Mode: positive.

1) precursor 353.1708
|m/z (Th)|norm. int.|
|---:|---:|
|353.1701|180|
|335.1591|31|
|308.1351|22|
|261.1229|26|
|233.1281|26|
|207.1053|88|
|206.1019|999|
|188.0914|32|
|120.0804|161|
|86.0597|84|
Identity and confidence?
The ion is C17H25N2O6+. (p = 1.00). RT = 2.3 min.
Peaks:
- 86.0597 = C4H8NO+
- 120.0804 = C8H10N+
- 206.1019 = C8H16NO5+
- 353.1701 = precursor

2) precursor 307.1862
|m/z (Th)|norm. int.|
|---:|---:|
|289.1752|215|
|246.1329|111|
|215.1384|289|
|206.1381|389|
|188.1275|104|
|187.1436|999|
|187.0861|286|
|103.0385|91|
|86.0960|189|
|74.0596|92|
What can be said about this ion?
Ion C13H27N2O6+, likely [M+H]+ of C13H26N2O6; structure open. Likely class: Carboxylic acids and derivatives. (p = 0.96). RT = 1.8 min.
Peaks:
- 74.0596 = C3H8NO+
- 86.0960 = C5H12N+
- 103.0385 = C4H7O3+
- 187.1436 = C9H19N2O2+
- 188.1275 = C9H18NO3+
- 206.1381 = C9H20NO4+
- 215.1384 = C10H19N2O3+
- 246.1329 = C11H20NO5+
- 289.1752 = C13H25N2O5+

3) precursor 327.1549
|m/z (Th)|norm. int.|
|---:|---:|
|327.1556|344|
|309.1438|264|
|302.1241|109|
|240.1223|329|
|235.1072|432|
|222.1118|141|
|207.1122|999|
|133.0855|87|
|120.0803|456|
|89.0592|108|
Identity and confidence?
Ion C15H23N2O6+, likely [M+H]+ of C15H22N2O6; structure open. (p = 1.00). RT = 2.2 min.
Peaks:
- 89.0592 = C4H9O2+
- 120.0803 = C8H10N+
- 133.0855 = C6H13O3+
- 207.1122 = C11H15N2O2+
- 222.1118 = C12H16NO3+
- 235.1072 = C12H15N2O3+
- 240.1223 = C12H18NO4+
- 309.1438 = C15H21N2O5+
- 327.1556 = precursor
Structure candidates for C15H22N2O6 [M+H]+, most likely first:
- NC(CO)C(=O)NC(Cc1ccccc1)C(=O)OCC(O)CO (in silico), p=18%
- something else, p=82%

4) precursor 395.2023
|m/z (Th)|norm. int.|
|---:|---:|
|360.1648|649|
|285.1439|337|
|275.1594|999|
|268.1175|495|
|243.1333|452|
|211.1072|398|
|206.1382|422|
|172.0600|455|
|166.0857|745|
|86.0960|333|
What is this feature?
Ion C16H31N2O9+, likely [M+H]+ of C16H30N2O9; structure open. (p = 0.97). RT = 1.9 min.
Peaks:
- 86.0960 = C5H12N+
- 166.0857 = C9H12NO2+
- 172.0600 = C7H10NO4+
- 206.1382 = C9H20NO4+
- 211.1072 = C10H15N2O3+
- 243.1333 = C11H19N2O4+
- 268.1175 = C13H18NO5+
- 275.1594 = C12H23N2O5+
- 285.1439 = C13H21N2O5+
- 360.1648 = C16H26NO8+
Structure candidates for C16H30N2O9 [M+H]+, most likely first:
- CC(C)CC(NC(=O)C(N)CC(=O)OCC(O)CO)C(=O)OCC(O)CO (in silico), p=10%
- something else, p=90%

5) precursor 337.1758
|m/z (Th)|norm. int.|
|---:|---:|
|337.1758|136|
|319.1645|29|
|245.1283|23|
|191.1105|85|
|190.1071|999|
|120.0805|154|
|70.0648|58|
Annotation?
The ion is C17H25N2O5+. Likely class: Carboxylic acids and derivatives. (p = 1.00). RT = 2.9 min.
Peaks:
- 70.0648 = C4H8N+
- 120.0805 = C8H10N+
- 190.1071 = C8H16NO4+
- 337.1758 = precursor

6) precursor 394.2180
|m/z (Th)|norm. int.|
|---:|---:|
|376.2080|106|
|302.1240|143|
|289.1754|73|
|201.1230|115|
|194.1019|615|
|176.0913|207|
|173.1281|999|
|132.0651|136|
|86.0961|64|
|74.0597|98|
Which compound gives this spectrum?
Ion C16H32N3O8+, likely [M+H]+ of C16H31N3O8; structure open. (p = 0.94). RT = 1.6 min.
Peaks:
- 74.0597 = C3H8NO+
- 86.0961 = C5H12N+
- 132.0651 = C5H10NO3+
- 173.1281 = C8H17N2O2+
- 176.0913 = C7H14NO4+
- 194.1019 = C7H16NO5+
- 201.1230 = C9H17N2O3+
- 289.1754 = C13H25N2O5+

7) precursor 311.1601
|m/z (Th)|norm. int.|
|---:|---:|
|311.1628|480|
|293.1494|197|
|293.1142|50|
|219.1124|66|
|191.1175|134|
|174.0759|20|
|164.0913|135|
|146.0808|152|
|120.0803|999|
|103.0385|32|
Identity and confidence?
Ion C15H23N2O5+, likely [M+H]+ of C15H22N2O5; structure open. (p = 0.99). RT = 2.1 min.
Peaks:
- 120.0803 = C8H10N+
- 146.0808 = C6H12NO3+
- 164.0913 = C6H14NO4+
- 191.1175 = C11H15N2O+
- 219.1124 = C12H15N2O2+
- 293.1494 = C15H21N2O4+
Structure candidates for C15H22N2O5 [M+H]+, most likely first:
- CC(NC(=O)C(N)Cc1ccccc1)C(=O)OCC(O)CO (in silico), p=11%
- something else, p=89%

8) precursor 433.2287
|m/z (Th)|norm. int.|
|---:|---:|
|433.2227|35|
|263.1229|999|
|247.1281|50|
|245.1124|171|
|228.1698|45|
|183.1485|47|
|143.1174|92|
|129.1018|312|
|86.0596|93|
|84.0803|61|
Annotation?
Ion C18H33N4O8+, likely [M+H]+ of C18H32N4O8; structure open. (p = 0.94). RT = 1.8 min.
Peaks:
- 84.0803 = C5H10N+
- 86.0596 = C4H8NO+
- 129.1018 = C6H13N2O+
- 143.1174 = C7H15N2O+
- 183.1485 = C10H19N2O+
- 228.1698 = C11H22N3O2+
- 245.1124 = C10H17N2O5+
- 247.1281 = C10H19N2O5+
- 263.1229 = C10H19N2O6+
- 433.2227 = precursor

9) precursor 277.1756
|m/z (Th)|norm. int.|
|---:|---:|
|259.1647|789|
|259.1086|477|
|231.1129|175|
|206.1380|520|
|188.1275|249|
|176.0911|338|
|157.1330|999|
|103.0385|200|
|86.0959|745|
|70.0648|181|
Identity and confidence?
Tentative composition C12H25N2O5+. (p = 0.84). RT = 1.8 min.
Peaks:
- 70.0648 = C4H8N+
- 86.0959 = C5H12N+
- 103.0385 = C4H7O3+
- 157.1330 = C8H17N2O+
- 176.0911 = C7H14NO4+
- 188.1275 = C9H18NO3+
- 206.1380 = C9H20NO4+
- 259.1647 = C12H23N2O4+

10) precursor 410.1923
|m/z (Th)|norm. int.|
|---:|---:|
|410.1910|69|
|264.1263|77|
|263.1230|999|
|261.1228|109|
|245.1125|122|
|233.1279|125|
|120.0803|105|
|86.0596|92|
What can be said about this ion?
Ion C19H28N3O7+, likely [M+H]+ of C19H27N3O7; structure open. (p = 0.99). RT = 2.0 min.
Peaks:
- 86.0596 = C4H8NO+
- 120.0803 = C8H10N+
- 233.1279 = C13H17N2O2+
- 245.1125 = C10H17N2O5+
- 261.1228 = C14H17N2O3+
- 263.1230 = C10H19N2O6+
- 410.1910 = precursor
Structure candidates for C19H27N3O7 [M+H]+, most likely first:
- NC(Cc1ccccc1)C(=O)N1CC(O)CC1C(=O)NCC(=O)OCC(O)CO (in silico), p=15%
- NC(Cc1ccccc1)C(=O)N1CCC(O)C1C(=O)NCC(=O)OCC(O)CO (in silico), p=4%
- something else, p=81%

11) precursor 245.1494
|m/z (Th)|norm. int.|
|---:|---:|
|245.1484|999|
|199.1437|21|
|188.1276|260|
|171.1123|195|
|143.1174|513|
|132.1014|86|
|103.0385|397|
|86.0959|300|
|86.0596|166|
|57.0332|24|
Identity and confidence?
The ion is C11H21N2O4+. Likely class: Carboxylic acids and derivatives. (p = 0.99). RT = 1.7 min.
Peaks:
- 57.0332 = C3H5O+
- 86.0596 = C4H8NO+
- 86.0959 = C5H12N+
- 103.0385 = C4H7O3+
- 132.1014 = C6H14NO2+
- 143.1174 = C7H15N2O+
- 171.1123 = C8H15N2O2+
- 188.1276 = C9H18NO3+
- 199.1437 = C10H19N2O2+
- 245.1484 = precursor

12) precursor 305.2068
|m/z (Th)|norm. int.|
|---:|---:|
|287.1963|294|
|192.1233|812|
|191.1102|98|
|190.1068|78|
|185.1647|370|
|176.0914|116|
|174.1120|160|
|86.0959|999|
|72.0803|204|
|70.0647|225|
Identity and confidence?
Ion C14H29N2O5+, likely [M+H]+ of C14H28N2O5; structure open. (p = 0.99). RT = 2.2 min.
Peaks:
- 70.0647 = C4H8N+
- 72.0803 = C4H10N+
- 86.0959 = C5H12N+
- 174.1120 = C8H16NO3+
- 176.0914 = C7H14NO4+
- 185.1647 = C10H21N2O+
- 190.1068 = C8H16NO4+
- 287.1963 = C14H27N2O4+
Structure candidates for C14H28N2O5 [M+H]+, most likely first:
- CCC(C)C(N)C(=O)NC(C(=O)OCC(O)CO)C(C)C (in silico), p=11%
- something else, p=89%

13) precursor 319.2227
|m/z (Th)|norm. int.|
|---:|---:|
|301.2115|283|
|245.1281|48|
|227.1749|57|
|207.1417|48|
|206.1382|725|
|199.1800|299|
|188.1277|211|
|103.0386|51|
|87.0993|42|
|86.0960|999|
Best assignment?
The ion is C15H31N2O5+. (p = 1.00). RT = 3.0 min.
Peaks:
- 86.0960 = C5H12N+
- 103.0386 = C4H7O3+
- 188.1277 = C9H18NO3+
- 199.1800 = C11H23N2O+
- 206.1382 = C9H20NO4+
- 227.1749 = C12H23N2O2+
- 301.2115 = C15H29N2O4+

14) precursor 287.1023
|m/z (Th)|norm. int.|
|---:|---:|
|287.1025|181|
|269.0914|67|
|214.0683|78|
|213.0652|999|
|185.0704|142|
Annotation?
Tentative composition C15H15N2O4+. (p = 0.57). RT = 3.9 min.
Peaks:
- 185.0704 = C11H9N2O+
- 213.0652 = C12H9N2O2+
- 269.0914 = C15H13N2O3+
- 287.1025 = precursor

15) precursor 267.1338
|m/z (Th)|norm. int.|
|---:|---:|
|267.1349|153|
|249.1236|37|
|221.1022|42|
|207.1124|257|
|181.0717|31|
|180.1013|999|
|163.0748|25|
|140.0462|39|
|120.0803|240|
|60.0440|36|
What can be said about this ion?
Ion C13H19N2O4+, likely [M+H]+ of C13H18N2O4; structure open. (p = 0.96). RT = 3.1 min.
Peaks:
- 120.0803 = C8H10N+
- 180.1013 = C10H14NO2+
- 207.1124 = C11H15N2O2+
- 267.1349 = precursor
Structure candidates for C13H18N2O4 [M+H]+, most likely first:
- COC(=O)C(Cc1ccccc1)NC(=O)C(N)CO (in silico), p=19%
- COC(=O)C(Cc1ccccc1)NC(=O)C(O)CN, p=4%
- something else, p=77%

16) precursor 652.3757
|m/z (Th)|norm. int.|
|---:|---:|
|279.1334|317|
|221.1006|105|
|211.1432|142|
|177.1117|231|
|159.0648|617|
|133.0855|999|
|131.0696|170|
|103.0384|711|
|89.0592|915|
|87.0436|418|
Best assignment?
Ion C27H58NO16+, likely [M+NH4]+ of C27H54O16; structure open. (p = 0.93). RT = 4.0 min.
Peaks:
- 87.0436 = C4H7O2+
- 89.0592 = C4H9O2+
- 103.0384 = C4H7O3+
- 131.0696 = C6H11O3+
- 133.0855 = C6H13O3+
- 159.0648 = C7H11O4+
- 177.1117 = C8H17O4+
- 221.1006 = C9H17O6+

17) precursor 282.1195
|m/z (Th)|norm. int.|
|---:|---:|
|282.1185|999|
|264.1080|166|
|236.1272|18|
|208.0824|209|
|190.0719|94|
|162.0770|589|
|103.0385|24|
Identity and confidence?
The ion is C11H16N5O4+. (p = 0.99). RT = 1.6 min.
Peaks:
- 103.0385 = C4H7O3+
- 162.0770 = C7H8N5+
- 190.0719 = C8H8N5O+
- 208.0824 = C8H10N5O2+
- 264.1080 = C11H14N5O3+
- 282.1185 = precursor

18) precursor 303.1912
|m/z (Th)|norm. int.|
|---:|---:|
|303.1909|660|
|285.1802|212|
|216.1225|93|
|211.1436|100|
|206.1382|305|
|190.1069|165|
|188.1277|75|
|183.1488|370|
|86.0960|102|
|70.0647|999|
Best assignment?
Ion C14H27N2O5+, likely [M+H]+ of C14H26N2O5; structure open. Likely class: Carboxylic acids and derivatives. (p = 0.99). RT = 2.1 min.
Peaks:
- 70.0647 = C4H8N+
- 86.0960 = C5H12N+
- 183.1488 = C10H19N2O+
- 188.1277 = C9H18NO3+
- 190.1069 = C8H16NO4+
- 206.1382 = C9H20NO4+
- 211.1436 = C11H19N2O2+
- 216.1225 = C10H18NO4+
- 285.1802 = C14H25N2O4+
- 303.1909 = precursor
Structure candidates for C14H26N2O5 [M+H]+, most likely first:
- CCC(C)C(NC(=O)C1CCCN1)C(=O)OCC(O)CO (in silico), p=16%
- something else, p=84%

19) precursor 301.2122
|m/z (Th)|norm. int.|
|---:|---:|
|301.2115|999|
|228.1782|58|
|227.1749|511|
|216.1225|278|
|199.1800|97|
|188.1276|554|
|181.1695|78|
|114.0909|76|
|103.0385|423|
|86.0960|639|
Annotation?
Ion C15H29N2O4+, likely [M+H]+ of C15H28N2O4; structure open. (p = 0.92). RT = 3.1 min.
Peaks:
- 86.0960 = C5H12N+
- 103.0385 = C4H7O3+
- 114.0909 = C6H12NO+
- 181.1695 = C11H21N2+
- 188.1276 = C9H18NO3+
- 199.1800 = C11H23N2O+
- 216.1225 = C10H18NO4+
- 227.1749 = C12H23N2O2+
- 301.2115 = precursor

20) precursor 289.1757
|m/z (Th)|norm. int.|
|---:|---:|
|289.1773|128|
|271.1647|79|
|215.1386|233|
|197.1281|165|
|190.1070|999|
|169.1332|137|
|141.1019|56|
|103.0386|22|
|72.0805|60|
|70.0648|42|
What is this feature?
The ion is C13H25N2O5+. (p = 1.00). RT = 1.8 min.
Peaks:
- 70.0648 = C4H8N+
- 72.0805 = C4H10N+
- 141.1019 = C7H13N2O+
- 169.1332 = C9H17N2O+
- 190.1070 = C8H16NO4+
- 197.1281 = C10H17N2O2+
- 215.1386 = C10H19N2O3+
- 271.1647 = C13H23N2O4+
- 289.1773 = precursor

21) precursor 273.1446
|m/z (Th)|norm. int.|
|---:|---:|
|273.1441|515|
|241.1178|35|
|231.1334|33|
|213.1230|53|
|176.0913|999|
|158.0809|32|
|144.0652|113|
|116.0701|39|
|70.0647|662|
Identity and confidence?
Ion C12H21N2O5+, likely [M+H]+ of C12H20N2O5; structure open. (p = 1.00). RT = 1.9 min.
Peaks:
- 70.0647 = C4H8N+
- 144.0652 = C6H10NO3+
- 176.0913 = C7H14NO4+
- 213.1230 = C10H17N2O3+
- 273.1441 = precursor
Structure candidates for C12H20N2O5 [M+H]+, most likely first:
- COC(=O)CCC(NC(=O)C1CCCN1)C(=O)OC (in silico), p=19%
- 2-[[(2S)-pyrrolidine-2-carbonyl]amino]heptanedioic acid, O=C(O)CCCCC(NC(=O)C1CCCN1)C(=O)O, p=4%
- something else, p=77%

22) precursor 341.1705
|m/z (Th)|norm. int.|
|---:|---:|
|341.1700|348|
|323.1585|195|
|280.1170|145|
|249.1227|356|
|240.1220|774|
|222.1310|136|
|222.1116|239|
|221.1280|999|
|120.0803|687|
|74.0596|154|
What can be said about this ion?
Ion C16H25N2O6+, likely [M+H]+ of C16H24N2O6; structure open. Likely class: Carboxylic acids and derivatives. (p = 0.99). RT = 2.4 min.
Peaks:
- 74.0596 = C3H8NO+
- 120.0803 = C8H10N+
- 221.1280 = C12H17N2O2+
- 222.1116 = C12H16NO3+
- 240.1220 = C12H18NO4+
- 249.1227 = C13H17N2O3+
- 280.1170 = C14H18NO5+
- 323.1585 = C16H23N2O5+
- 341.1700 = precursor
Structure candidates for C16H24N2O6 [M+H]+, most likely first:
- CC(O)C(N)C(=O)NC(Cc1ccccc1)C(=O)OCC(O)CO (in silico), p=19%
- something else, p=81%

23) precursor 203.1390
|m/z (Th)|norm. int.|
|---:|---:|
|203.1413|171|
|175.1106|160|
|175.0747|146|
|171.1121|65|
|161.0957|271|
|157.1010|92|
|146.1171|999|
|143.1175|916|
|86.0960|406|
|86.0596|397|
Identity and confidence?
Ion C9H19N2O3+, likely [M+H]+ of C9H18N2O3; structure open. (p = 0.91). RT = 2.9 min.
Peaks:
- 86.0596 = C4H8NO+
- 86.0960 = C5H12N+
- 143.1175 = C7H15N2O+
- 146.1171 = C7H16NO2+
- 171.1121 = C8H15N2O2+
Structure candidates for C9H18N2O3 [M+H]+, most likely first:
- methyl (2S)-2-[(2-aminoacetyl)amino]-4-methylpentanoate, COC(=O)C(CC(C)C)NC(=O)CN, p=14%
- something else, p=86%

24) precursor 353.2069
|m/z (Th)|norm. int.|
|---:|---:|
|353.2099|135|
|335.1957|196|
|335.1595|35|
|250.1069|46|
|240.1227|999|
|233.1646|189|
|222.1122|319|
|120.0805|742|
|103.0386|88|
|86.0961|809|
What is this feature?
Ion C18H29N2O5+, likely [M+H]+ of C18H28N2O5; structure open. (p = 0.99). RT = 3.4 min.
Peaks:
- 86.0961 = C5H12N+
- 103.0386 = C4H7O3+
- 120.0805 = C8H10N+
- 222.1122 = C12H16NO3+
- 233.1646 = C14H21N2O+
- 240.1227 = C12H18NO4+
- 250.1069 = C13H16NO4+
- 335.1957 = C18H27N2O4+

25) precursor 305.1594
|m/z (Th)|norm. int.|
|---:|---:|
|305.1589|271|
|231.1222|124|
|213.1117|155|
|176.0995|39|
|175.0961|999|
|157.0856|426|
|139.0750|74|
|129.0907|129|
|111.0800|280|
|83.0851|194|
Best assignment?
Ion C14H25O7+, likely [M+H]+ of C14H24O7; structure open. (p = 0.86). RT = 3.5 min.
Peaks:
- 83.0851 = C6H11+
- 111.0800 = C7H11O+
- 129.0907 = C7H13O2+
- 139.0750 = C8H11O2+
- 157.0856 = C8H13O3+
- 175.0961 = C8H15O4+
- 213.1117 = C11H17O4+
- 231.1222 = C11H19O5+
- 305.1589 = precursor

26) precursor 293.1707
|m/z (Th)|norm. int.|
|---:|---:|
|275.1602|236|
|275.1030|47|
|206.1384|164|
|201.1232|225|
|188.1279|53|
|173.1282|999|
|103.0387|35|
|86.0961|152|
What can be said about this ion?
Ion C12H25N2O6+, likely [M+H]+ of C12H24N2O6; structure open. (p = 1.00). RT = 1.6 min.
Peaks:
- 86.0961 = C5H12N+
- 173.1282 = C8H17N2O2+
- 188.1279 = C9H18NO3+
- 201.1232 = C9H17N2O3+
- 206.1384 = C9H20NO4+

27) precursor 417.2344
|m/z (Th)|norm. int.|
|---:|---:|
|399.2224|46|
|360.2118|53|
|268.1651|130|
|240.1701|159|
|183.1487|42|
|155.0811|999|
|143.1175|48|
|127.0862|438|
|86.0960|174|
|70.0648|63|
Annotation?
Ion C18H33N4O7+, likely [M+H]+ of C18H32N4O7; structure open. (p = 0.97). RT = 2.2 min.
Peaks:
- 70.0648 = C4H8N+
- 86.0960 = C5H12N+
- 127.0862 = C6H11N2O+
- 143.1175 = C7H15N2O+
- 155.0811 = C7H11N2O2+
- 183.1487 = C10H19N2O+
- 240.1701 = C12H22N3O2+
- 268.1651 = C13H22N3O3+
- 360.2118 = C16H30N3O6+
- 399.2224 = C18H31N4O6+

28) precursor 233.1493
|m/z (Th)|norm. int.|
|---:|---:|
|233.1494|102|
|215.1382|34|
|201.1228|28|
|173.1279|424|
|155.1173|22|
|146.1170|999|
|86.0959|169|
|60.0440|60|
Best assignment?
Ion C10H21N2O4+, likely [M+H]+ of C10H20N2O4; structure open. (p = 0.97). RT = 2.8 min.
Peaks:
- 60.0440 = C2H6NO+
- 86.0959 = C5H12N+
- 146.1170 = C7H16NO2+
- 173.1279 = C8H17N2O2+
- 233.1494 = precursor
Structure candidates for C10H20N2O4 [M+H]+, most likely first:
- CCC(C)C(NC(=O)C(N)CO)C(=O)OC (in silico), p=12%
- something else, p=88%

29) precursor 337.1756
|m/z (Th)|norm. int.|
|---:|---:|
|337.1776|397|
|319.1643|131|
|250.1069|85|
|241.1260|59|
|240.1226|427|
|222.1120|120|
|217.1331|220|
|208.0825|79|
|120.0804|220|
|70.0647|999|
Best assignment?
Ion C17H25N2O5+, likely [M+H]+ of C17H24N2O5; structure open. (p = 0.99). RT = 2.5 min.
Peaks:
- 70.0647 = C4H8N+
- 120.0804 = C8H10N+
- 217.1331 = C13H17N2O+
- 222.1120 = C12H16NO3+
- 240.1226 = C12H18NO4+
- 250.1069 = C13H16NO4+
- 319.1643 = C17H23N2O4+
- 337.1776 = precursor
Structure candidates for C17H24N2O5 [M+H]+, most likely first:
- O=C(NC(Cc1ccccc1)C(=O)OCC(O)CO)C1CCCN1 (in silico), p=20%
- something else, p=80%

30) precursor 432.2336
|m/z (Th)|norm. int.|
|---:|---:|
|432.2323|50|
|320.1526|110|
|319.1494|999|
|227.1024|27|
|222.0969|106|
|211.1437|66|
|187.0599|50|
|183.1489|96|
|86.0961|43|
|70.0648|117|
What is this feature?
Ion C19H34N3O8+, likely [M+H]+ of C19H33N3O8; structure open. (p = 0.94). RT = 2.8 min.
Peaks:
- 70.0648 = C4H8N+
- 86.0961 = C5H12N+
- 183.1489 = C10H19N2O+
- 187.0599 = C8H11O5+
- 211.1437 = C11H19N2O2+
- 222.0969 = C8H16NO6+
- 319.1494 = C13H23N2O7+
- 432.2323 = precursor

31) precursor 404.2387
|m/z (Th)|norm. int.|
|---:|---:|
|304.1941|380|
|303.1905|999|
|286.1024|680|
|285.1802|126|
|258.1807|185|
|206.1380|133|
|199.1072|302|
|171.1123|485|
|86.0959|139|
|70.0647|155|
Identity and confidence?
Ion C18H34N3O7+, likely [M+H]+ of C18H33N3O7; structure open. (p = 0.91). RT = 2.6 min.
Peaks:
- 70.0647 = C4H8N+
- 86.0959 = C5H12N+
- 171.1123 = C8H15N2O2+
- 199.1072 = C9H15N2O3+
- 206.1380 = C9H20NO4+
- 258.1807 = C12H24N3O3+
- 285.1802 = C14H25N2O4+
- 303.1905 = C14H27N2O5+

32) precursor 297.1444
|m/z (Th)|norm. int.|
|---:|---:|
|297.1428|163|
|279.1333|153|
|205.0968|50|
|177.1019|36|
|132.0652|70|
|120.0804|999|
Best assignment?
Ion C14H21N2O5+, likely [M+H]+ of C14H20N2O5; structure open. Likely class: Carboxylic acids and derivatives. (p = 0.99). RT = 1.7 min.
Peaks:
- 120.0804 = C8H10N+
- 132.0652 = C5H10NO3+
- 205.0968 = C11H13N2O2+
- 279.1333 = C14H19N2O4+
- 297.1428 = precursor
Structure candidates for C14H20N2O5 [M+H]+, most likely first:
- NC(Cc1ccccc1)C(=O)NCC(=O)OCC(O)CO (in silico), p=22%
- something else, p=78%

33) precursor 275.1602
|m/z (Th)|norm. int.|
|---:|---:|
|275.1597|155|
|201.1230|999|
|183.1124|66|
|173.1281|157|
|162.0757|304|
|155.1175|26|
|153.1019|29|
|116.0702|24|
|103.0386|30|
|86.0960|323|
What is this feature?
The ion is C12H23N2O5+. (p = 1.00). RT = 1.7 min.
Peaks:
- 86.0960 = C5H12N+
- 162.0757 = C6H12NO4+
- 173.1281 = C8H17N2O2+
- 183.1124 = C9H15N2O2+
- 201.1230 = C9H17N2O3+
- 275.1597 = precursor

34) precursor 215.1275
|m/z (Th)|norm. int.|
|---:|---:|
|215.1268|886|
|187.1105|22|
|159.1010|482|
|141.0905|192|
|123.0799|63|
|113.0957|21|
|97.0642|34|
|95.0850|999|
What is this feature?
Ion C11H19O4+, likely [M+H]+ of C11H18O4; structure open. (p = 0.89). RT = 3.9 min.
Peaks:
- 95.0850 = C7H11+
- 123.0799 = C8H11O+
- 141.0905 = C8H13O2+
- 159.1010 = C8H15O3+
- 215.1268 = precursor

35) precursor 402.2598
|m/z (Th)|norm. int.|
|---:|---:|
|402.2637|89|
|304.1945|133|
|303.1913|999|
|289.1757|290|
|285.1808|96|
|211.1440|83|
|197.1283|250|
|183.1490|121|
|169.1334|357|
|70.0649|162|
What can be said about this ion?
Ion C19H36N3O6+, likely [M+H]+ of C19H35N3O6; structure open. (p = 0.91). RT = 3.0 min.
Peaks:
- 70.0649 = C4H8N+
- 169.1334 = C9H17N2O+
- 183.1490 = C10H19N2O+
- 197.1283 = C10H17N2O2+
- 211.1440 = C11H19N2O2+
- 285.1808 = C14H25N2O4+
- 289.1757 = C13H25N2O5+
- 303.1913 = C14H27N2O5+

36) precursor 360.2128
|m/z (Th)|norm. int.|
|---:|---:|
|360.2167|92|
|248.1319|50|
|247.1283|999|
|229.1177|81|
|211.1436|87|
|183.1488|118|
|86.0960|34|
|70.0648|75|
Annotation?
Ion C16H30N3O6+, likely [M+H]+ of C16H29N3O6; structure open. (p = 1.00). RT = 2.0 min.
Peaks:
- 70.0648 = C4H8N+
- 183.1488 = C10H19N2O+
- 211.1436 = C11H19N2O2+
- 229.1177 = C10H17N2O4+
- 247.1283 = C10H19N2O5+

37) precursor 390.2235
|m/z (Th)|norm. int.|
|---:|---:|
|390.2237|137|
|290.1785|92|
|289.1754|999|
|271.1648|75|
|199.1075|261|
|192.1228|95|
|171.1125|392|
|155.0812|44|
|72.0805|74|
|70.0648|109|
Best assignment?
Ion C17H32N3O7+, likely [M+H]+ of C17H31N3O7; structure open. Likely class: Polypeptides. (p = 1.00). RT = 1.7 min.
Peaks:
- 70.0648 = C4H8N+
- 72.0805 = C4H10N+
- 155.0812 = C7H11N2O2+
- 171.1125 = C8H15N2O2+
- 192.1228 = C8H18NO4+
- 199.1075 = C9H15N2O3+
- 271.1648 = C13H23N2O4+
- 289.1754 = C13H25N2O5+
- 390.2237 = precursor
Structure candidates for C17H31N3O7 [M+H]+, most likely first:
- CC(C)C(NC(=O)C1CCCN1C(=O)C(N)C(C)O)C(=O)OCC(O)CO (in silico), p=20%
- something else, p=80%

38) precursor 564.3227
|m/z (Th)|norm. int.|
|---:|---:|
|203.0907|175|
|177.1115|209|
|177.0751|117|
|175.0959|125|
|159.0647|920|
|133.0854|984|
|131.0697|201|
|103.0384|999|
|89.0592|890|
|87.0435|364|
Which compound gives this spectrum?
Ion C23H50NO14+, likely [M+NH4]+ of C23H46O14; structure open. Likely class: Glycerolipids. (p = 0.96). RT = 3.6 min.
Peaks:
- 87.0435 = C4H7O2+
- 89.0592 = C4H9O2+
- 103.0384 = C4H7O3+
- 131.0697 = C6H11O3+
- 133.0854 = C6H13O3+
- 159.0647 = C7H11O4+
- 175.0959 = C8H15O4+
- 177.0751 = C7H13O5+
- 177.1115 = C8H17O4+
- 203.0907 = C9H15O5+

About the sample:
Source given for the study: environmental samples
Acquired on: LTQ Orbitrap Elite
Material: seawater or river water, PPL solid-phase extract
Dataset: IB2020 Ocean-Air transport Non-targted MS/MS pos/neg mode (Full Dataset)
